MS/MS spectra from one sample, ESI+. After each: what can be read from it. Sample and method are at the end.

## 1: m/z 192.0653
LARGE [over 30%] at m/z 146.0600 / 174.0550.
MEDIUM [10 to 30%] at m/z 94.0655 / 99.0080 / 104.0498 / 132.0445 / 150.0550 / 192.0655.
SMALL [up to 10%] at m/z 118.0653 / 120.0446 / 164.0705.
Ion formula C10H10NO3+; adduct and structure open. (p = 1.00). Elutes at 35 s.
Peak formulas, by exact mass: 94.0655 C6H8N+ (C4H2O3 lost); 99.0080 C4H3O3+ (C6H7N lost); 104.0498 C7H6N+ (C3H4O3 lost); 118.0653 C8H8N+ (C2H2O3 lost); 132.0445 C8H6NO+ (C2H4O2 lost); 146.0600 C9H8NO+ (CH2O2 lost); 150.0550 C8H8NO2+ (C2H2O lost); 174.0550 C10H8NO2+ (H2O lost); 192.0655 C10H10NO3+ precursor

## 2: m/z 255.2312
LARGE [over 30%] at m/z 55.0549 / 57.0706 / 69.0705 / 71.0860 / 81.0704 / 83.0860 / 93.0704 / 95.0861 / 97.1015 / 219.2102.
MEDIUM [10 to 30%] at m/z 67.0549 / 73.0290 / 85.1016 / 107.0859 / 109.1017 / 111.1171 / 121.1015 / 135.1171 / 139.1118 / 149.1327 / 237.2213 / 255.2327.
Ion formula C16H31O2+; adduct and structure open. Likely class: Fatty Acyls. (p = 1.00). Elutes at 10 s.
Peak formulas, by exact mass: 55.0549 C4H7+; 57.0706 C4H9+ (C12H22O2 lost); 67.0549 C5H7+ (C11H24O2 lost); 69.0705 C5H9+ (C11H22O2 lost); 71.0860 C5H11+ (C11H20O2 lost); 73.0290 C3H5O2+ (C13H26 lost); 81.0704 C6H9+ (C10H22O2 lost); 83.0860 C6H11+ (C10H20O2 lost); 85.1016 C6H13+ (C10H18O2 lost); 93.0704 C7H9+ (C9H22O2 lost); 95.0861 C7H11+ (C9H20O2 lost); 97.1015 C7H13+ (C9H18O2 lost); 107.0859 C8H11+ (C8H20O2 lost); 109.1017 C8H13+ (C8H18O2 lost); 111.1171 C8H15+ (C8H16O2 lost); 121.1015 C9H13+ (C7H18O2 lost); 135.1171 C10H15+ (C6H16O2 lost); 139.1118 C9H15O+ (C7H16O lost); 219.2102 C16H27+ (2 H2O lost); 237.2213 C16H29O+ (H2O lost); 255.2327 C16H31O2+ precursor

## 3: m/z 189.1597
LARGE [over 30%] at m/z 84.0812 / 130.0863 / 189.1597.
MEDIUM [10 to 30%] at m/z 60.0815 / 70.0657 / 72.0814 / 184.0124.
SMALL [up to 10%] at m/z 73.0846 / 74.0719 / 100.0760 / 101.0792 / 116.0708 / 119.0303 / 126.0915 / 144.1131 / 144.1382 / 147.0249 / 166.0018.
Ion formula C9H21N2O2+; adduct and structure open. Likely class: Carboxylic acids and derivatives. (p = 1.00). Elutes at 18 s.
Peak formulas, by exact mass: 60.0815 C3H10N+ (C6H11NO2 lost); 70.0657 C4H8N+ (C5H13NO2 lost); 72.0814 C4H10N+ (C5H11NO2 lost); 84.0812 C5H10N+ (C4H11NO2 lost); 116.0708 C5H10NO2+ (C4H11N lost); 130.0863 C6H12NO2+ (C3H9N lost); 189.1597 C9H21N2O2+ precursor

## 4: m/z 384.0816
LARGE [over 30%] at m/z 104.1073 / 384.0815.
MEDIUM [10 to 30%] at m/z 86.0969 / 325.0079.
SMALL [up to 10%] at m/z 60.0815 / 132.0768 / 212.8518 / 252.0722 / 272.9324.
Ion C16H16F2N3O4S+; neutral C16H15F2N3O4S, RDBE 10; structure open. Elutes at 20 s.
Peak formulas, by exact mass: 60.0815 C3H10N+; 86.0969 C5H12N+; 325.0079 C13H7F2N2O4S+ (C3H9N lost); 384.0815 C16H16F2N3O4S+ precursor

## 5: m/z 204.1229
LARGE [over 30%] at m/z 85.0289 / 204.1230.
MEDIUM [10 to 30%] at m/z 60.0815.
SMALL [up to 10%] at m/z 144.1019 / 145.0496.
Ion formula C9H18NO4+; adduct and structure open. Likely class: Carboxylic acids and derivatives. (p = 1.00). Elutes at 16 s.
Peak formulas, by exact mass: 60.0815 C3H10N+ (C6H8O4 lost); 85.0289 C4H5O2+ (C5H13NO2 lost); 145.0496 C6H9O4+ (C3H9N lost); 204.1230 C9H18NO4+ precursor

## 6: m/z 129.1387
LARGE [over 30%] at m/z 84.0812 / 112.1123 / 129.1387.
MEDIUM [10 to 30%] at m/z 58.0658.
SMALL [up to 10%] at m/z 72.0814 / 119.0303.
Ion formula C7H17N2+; adduct and structure open. Likely class: Organonitrogen compounds. Possibly formed in the source. (p = 1.00). Elutes at 17 s.
Peak formulas, by exact mass: 58.0658 C3H8N+ (C4H9N lost); 72.0814 C4H10N+ (C3H7N lost); 84.0812 C5H10N+ (C2H7N lost); 112.1123 C7H14N+ (NH3 lost); 129.1387 C7H17N2+ precursor

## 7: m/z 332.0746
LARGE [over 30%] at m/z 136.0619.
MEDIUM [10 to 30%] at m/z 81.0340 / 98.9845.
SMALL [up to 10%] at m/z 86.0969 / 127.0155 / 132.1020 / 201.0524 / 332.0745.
C10H15N5O6P+; most likely C10H14N5O6P as [M+H]+. No structure assigned. Likely class: Purine nucleotides. (p = 0.94). Elutes at 28 s.
Peak formulas, by exact mass: 81.0340 C5H5O+; 86.0969 C5H12N+; 98.9845 H4O4P+; 127.0155 C2H8O4P+; 136.0619 C5H6N5+ (C5H9O6P lost); 332.0745 C10H15N5O6P+ precursor
Ranked candidates for C10H14N5O6P [M+H]+: Nc1ncnc2c1ncn2C1CC(OP(=O)(O)O)C(CO)O1, p=0.30; Deoxyadenosine monophosphate, Nc1ncnc2c1ncn2C1CC(O)C(COP(=O)(O)O)O1, p=0.17; CC1OC(n2cnc3c(N)ncnc32)C(O)C1OP(=O)(O)O, p=0.03; other, p=0.50

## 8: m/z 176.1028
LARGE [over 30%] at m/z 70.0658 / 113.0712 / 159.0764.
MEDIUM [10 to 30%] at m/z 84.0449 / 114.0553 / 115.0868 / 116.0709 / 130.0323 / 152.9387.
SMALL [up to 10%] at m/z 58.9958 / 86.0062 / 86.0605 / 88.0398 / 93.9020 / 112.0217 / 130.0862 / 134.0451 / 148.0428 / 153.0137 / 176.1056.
Formula C6H13N3O3, ion [M+H]+. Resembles Citrulline (NC(=O)NCCCC(N)C(=O)O) but not peak for peak; possibly an isomer. Compound class: Carboxylic acids and derivatives. Elutes at 33 s.
Peak formulas, by exact mass: 70.0658 C4H8N+ (C2H6N2O3 lost); 113.0712 C5H9N2O+ (CH5NO2 lost); 114.0553 C5H8NO2+ (CH6N2O lost); 115.0868 C5H11N2O+ (CH3NO2 lost); 116.0709 C5H10NO2+ (CH4N2O lost); 159.0764 C6H11N2O3+ (NH3 lost)

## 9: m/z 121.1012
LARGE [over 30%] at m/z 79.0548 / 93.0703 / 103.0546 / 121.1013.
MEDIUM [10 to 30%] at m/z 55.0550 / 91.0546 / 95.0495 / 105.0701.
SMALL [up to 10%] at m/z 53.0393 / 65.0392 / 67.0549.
Ion formula C9H13+; adduct and structure open. (p = 1.00). Elutes at 10 s.
Peak formulas, by exact mass: 53.0393 C4H5+ (C5H8 lost); 55.0550 C4H7+ (C5H6 lost); 65.0392 C5H5+ (C4H8 lost); 67.0549 C5H7+ (C4H6 lost); 79.0548 C6H7+ (C3H6 lost); 91.0546 C7H7+ (C2H6 lost); 93.0703 C7H9+ (C2H4 lost); 105.0701 C8H9+ (CH4 lost); 121.1013 C9H13+ precursor

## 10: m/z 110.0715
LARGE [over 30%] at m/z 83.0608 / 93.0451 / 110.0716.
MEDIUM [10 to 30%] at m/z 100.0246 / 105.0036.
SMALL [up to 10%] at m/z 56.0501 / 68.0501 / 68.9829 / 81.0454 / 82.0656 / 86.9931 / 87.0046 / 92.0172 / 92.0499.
C5H8N3+; most likely C5H7N3 as [M+H]+. No structure assigned. (p = 0.98). Elutes at 20 s.
Peak formulas, by exact mass: 56.0501 C3H6N+ (C2H2N2 lost); 68.0501 C4H6N+ (CH2N2 lost); 81.0454 C4H5N2+ (CH3N lost); 83.0608 C4H7N2+ (HCN lost); 93.0451 C5H5N2+ (NH3 lost); 110.0716 C5H8N3+ precursor

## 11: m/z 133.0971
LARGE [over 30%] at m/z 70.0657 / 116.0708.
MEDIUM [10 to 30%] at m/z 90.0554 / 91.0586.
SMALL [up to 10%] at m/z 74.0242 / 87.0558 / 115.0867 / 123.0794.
Ion formula C5H13N2O2+; adduct and structure open. (p = 1.00). Elutes at 14 s.
Peak formulas, by exact mass: 70.0657 C4H8N+ (CH5NO2 lost); 74.0242 C2H4NO2+ (C3H9N lost); 87.0558 C3H7N2O+ (C2H6O lost); 90.0554 C3H8NO2+ (C2H5N lost); 115.0867 C5H11N2O+ (H2O lost); 116.0708 C5H10NO2+ (NH3 lost)

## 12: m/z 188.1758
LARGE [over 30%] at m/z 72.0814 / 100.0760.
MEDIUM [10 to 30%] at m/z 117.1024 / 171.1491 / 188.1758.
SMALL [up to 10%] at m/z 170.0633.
Putatively N1-Acetylspermidine (C9H21N3O, [M+H]+): CC(=O)NCCCNCCCCN. Elutes at 17 s.
Peak formulas, by exact mass: 72.0814 C4H10N+ from *CCCCN; 100.0760 C5H10NO+ from *CCCNC(C)=O; 117.1024 C5H13N2O+ from *NCCCNC(C)=O; 171.1491 C9H19N2O+ (NH3 lost); 188.1758 C9H22N3O+ precursor

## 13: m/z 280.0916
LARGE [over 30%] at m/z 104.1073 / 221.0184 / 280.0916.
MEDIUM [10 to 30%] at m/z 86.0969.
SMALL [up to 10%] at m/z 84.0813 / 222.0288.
Glycero-3-phosphocholine, C8H20NO6P, [M+Na]+, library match (level 2). SMILES O=P([O-])(OCC[N+](C)(C)C)OCC(O)CO. Class: Lipids and lipid-like molecules > Glycerophospholipids. Elutes at 19 s.
Peak formulas, by exact mass: 86.0969 C5H12N+ (C3H8NaO6P lost); 104.1073 C5H14NO+ choline; 221.0184 C5H11NaO6P+ from *CCOP(=O)([O-])OCC(O)CO; 280.0916 C8H20NNaO6P+ precursor

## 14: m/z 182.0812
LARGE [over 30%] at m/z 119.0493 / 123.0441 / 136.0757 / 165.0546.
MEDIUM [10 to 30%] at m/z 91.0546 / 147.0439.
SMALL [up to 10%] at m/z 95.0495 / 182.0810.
Ion formula C9H12NO3+; adduct and structure open. Likely class: Carboxylic acids and derivatives. (p = 1.00). Elutes at 18 s.
Peak formulas, by exact mass: 91.0546 C7H7+ (C2H5NO3 lost); 95.0495 C6H7O+ (C3H5NO2 lost); 119.0493 C8H7O+ (CH5NO2 lost); 123.0441 C7H7O2+ (C2H5NO lost); 136.0757 C8H10NO+ (CH2O2 lost); 147.0439 C9H7O2+ (H2O + NH3 lost); 165.0546 C9H9O3+ (NH3 lost); 182.0810 C9H12NO3+ precursor

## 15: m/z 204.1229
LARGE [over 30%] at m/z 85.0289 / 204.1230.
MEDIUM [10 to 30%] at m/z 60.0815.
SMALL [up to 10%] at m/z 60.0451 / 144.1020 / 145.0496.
Ion formula C9H18NO4+; adduct and structure open. Likely class: Carboxylic acids and derivatives. (p = 1.00). Elutes at 37 s.
Peak formulas, by exact mass: 60.0451 C2H6NO+ (C7H12O3 lost); 60.0815 C3H10N+ (C6H8O4 lost); 85.0289 C4H5O2+ (C5H13NO2 lost); 145.0496 C6H9O4+ (C3H9N lost); 204.1230 C9H18NO4+ precursor

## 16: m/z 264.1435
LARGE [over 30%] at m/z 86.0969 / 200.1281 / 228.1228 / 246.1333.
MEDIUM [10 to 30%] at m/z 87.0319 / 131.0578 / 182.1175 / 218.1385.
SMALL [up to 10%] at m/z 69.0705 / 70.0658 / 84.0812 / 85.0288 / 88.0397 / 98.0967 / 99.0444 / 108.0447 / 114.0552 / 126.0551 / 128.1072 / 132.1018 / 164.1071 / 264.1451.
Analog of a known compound (CC(C)CC(NC(C=O)C(O)C(O)C(O)CO)C(=O)O); mass difference -30.0106, -CH2O. 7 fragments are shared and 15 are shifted. Formula C11H21NO6, [M+H]+. The scaffold is a hypothesis. Elutes at 28 s.
Peak formulas, by exact mass: 85.0288 C4H5O2+ (C7H17NO4 lost); 86.0969 C5H12N+ (C6H10O6 lost); 88.0397 C3H6NO2+ (C8H16O4 lost); 98.0967 C6H12N+ (C5H10O6 lost); 99.0444 C5H7O2+ (C6H15NO4 lost); 114.0552 C5H8NO2+ (C6H14O4 lost); 126.0551 C6H8NO2+ (C5H14O4 lost); 128.1072 C7H14NO+ (C4H8O5 lost); 132.1018 C6H14NO2+ (C5H8O4 lost); 164.1071 C10H14NO+ (CH8O5 lost); 182.1175 C10H16NO2+ (CH6O4 lost); 200.1281 C10H18NO3+ (CH2O2 + H2O lost); 218.1385 C10H20NO4+ (CH2O2 lost); 228.1228 C11H18NO4+ (2 H2O lost); 246.1333 C11H20NO5+ (H2O lost); 264.1451 C11H22NO6+ precursor

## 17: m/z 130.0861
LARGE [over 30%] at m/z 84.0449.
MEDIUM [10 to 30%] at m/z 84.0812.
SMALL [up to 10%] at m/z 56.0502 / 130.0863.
Level 3: related to the [M+H]+ ion of Glutamic acid gamma methyl ester, COC(=O)CCC(N)C(=O)O, with -O2 (-31.9898 Da). 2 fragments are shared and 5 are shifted. Ion C6H12NO2+, neutral C6H11NO2. The link is tentative. Elutes at 10 s.
Peak formulas, by exact mass: 56.0502 C3H6N+ (C3H6O2 lost); 84.0449 C4H6NO+ (C2H6O lost); 84.0812 C5H10N+ (CH2O2 lost); 130.0863 C6H12NO2+ precursor

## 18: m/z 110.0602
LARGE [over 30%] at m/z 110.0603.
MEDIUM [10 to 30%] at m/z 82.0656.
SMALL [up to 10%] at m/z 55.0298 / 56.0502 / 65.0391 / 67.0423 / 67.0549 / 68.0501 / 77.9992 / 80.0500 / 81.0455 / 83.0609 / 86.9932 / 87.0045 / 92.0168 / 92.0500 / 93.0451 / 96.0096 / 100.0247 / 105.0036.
Ion formula C6H8NO+; adduct and structure open. (p = 1.00). Elutes at 28 s.
Peak formulas, by exact mass: 56.0502 C3H6N+ (C3H2O lost); 65.0391 C5H5+ (CH3NO lost); 67.0549 C5H7+ (HNCO lost); 68.0501 C4H6N+ (C2H2O lost); 80.0500 C5H6N+ (CH2O lost); 82.0656 C5H8N+ (CO lost); 92.0500 C6H6N+ (H2O lost); 110.0603 C6H8NO+ precursor

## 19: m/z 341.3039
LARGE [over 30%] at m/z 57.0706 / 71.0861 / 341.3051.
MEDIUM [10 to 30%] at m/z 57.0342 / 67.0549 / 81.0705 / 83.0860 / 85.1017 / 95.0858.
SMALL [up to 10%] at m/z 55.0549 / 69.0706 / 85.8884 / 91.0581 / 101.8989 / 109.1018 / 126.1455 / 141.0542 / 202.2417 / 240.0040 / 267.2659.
Ion formula C21H41O3+; adduct and structure open. Likely class: Glycerolipids. (p = 1.00). Elutes at 7 s.
Peak formulas, by exact mass: 55.0549 C4H7+; 57.0342 C3H5O+; 57.0706 C4H9+; 67.0549 C5H7+; 69.0706 C5H9+; 71.0861 C5H11+; 81.0705 C6H9+; 83.0860 C6H11+; 85.1017 C6H13+; 95.0858 C7H11+; 109.1018 C8H13+; 341.3051 C21H41O3+ precursor

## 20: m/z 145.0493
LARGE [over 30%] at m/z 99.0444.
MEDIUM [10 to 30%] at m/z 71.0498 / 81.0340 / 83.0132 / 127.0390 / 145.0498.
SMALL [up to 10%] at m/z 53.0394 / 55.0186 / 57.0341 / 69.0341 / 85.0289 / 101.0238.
Level 3: related to the [M+H-H2O]+ ion of Monomethyl glutaric acid, COC(=O)CCCC(=O)O, with +O (+15.9949 Da). 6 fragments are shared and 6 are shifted. That gives C6H9O4+. Most simply an extra oxygen (hydroxylated or oxidized form), position undetermined. Treat the relationship as a lead only. Elutes at 12 s.
Peak formulas, by exact mass: 53.0394 C4H5+ (C2H4O4 lost); 55.0186 C3H3O+ (C3H6O3 lost); 57.0341 C3H5O+ (C3H4O3 lost); 69.0341 C4H5O+ (C2H4O3 lost); 71.0498 C4H7O+ (C2H2O3 lost); 81.0340 C5H5O+ (CH2O2 + H2O lost); 85.0289 C4H5O2+ (C2H4O2 lost); 99.0444 C5H7O2+ (CH2O2 lost); 101.0238 C4H5O3+ (C2H4O lost); 127.0390 C6H7O3+ (H2O lost); 145.0498 C6H9O4+ precursor

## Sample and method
Species: Golden Syrian hamster
Mass spectrometer: Q Exactive Plus
Treatment: no antibiotics
Health: infected with Leishmania donovani
Method: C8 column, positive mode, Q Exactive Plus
Material: spleen
Study: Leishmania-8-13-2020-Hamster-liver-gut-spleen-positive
